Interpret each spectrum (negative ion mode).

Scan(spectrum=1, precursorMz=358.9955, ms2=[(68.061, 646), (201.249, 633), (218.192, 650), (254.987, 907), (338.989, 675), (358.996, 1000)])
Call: Not annotated. RT = 150 s CE 30.

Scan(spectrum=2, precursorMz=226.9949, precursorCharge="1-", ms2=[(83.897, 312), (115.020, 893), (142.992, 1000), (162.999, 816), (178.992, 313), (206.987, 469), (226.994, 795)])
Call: Likely formula C5H3F7O2 ([M-H]-, ion C5H2F7O2-). RT = 150 s CE 30.
Structure candidates for C5H3F7O2 [M-H]-, most likely first: 2,2,4,4,5,5,5-heptafluoropentanoic acid, O=C(O)C(F)(F)CC(F)(F)C(F)(F)F 0.42 | 3,3,4,4,5,5,5-heptafluoropentanoic acid, O=C(O)CC(F)(F)C(F)(F)C(F)(F)F 0.17 | 2,2,3,3,4,4,5-heptafluoropentanoic acid, O=C(O)C(F)(F)C(F)(F)C(F)(F)CF 0.04 | not listed 0.37
Peak formulas, by exact mass: 226.994: C5H2F7O2- precursor | 206.987: C5HF6O2- (loss of HF) | 178.992: C4HF6O- (loss of CHFO) | 162.999: C4HF6- (loss of CHFO2) | 142.992: C4F5- (loss of CH2F2O2)

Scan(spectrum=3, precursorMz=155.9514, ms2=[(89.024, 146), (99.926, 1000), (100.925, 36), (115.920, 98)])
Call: No confident match or formula. RT = 163 s CE 30.

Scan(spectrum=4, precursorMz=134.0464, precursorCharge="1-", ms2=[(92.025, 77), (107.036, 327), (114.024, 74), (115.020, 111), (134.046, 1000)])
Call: Composition C5H4N5-; not identified further. RT = 167 s CE 30.
Peak formulas, by exact mass: 134.046: C5H4N5- precursor | 107.036: C4H3N4- (loss of HCN) | 92.025: C4H2N3- (loss of CH2N2)

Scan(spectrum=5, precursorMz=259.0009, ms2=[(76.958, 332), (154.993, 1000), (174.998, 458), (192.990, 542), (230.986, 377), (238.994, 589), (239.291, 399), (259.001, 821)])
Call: No confident match or formula. RT = 153 s CE 30.

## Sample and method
Instrument: Thermo Q Exactive HF hybrid Orbitrap
Run type: pooled QC
Sample: chromatography: HILIC; XBridge BEH Amide (100 x 2.1mm,2.5um); material: HEK cells
Data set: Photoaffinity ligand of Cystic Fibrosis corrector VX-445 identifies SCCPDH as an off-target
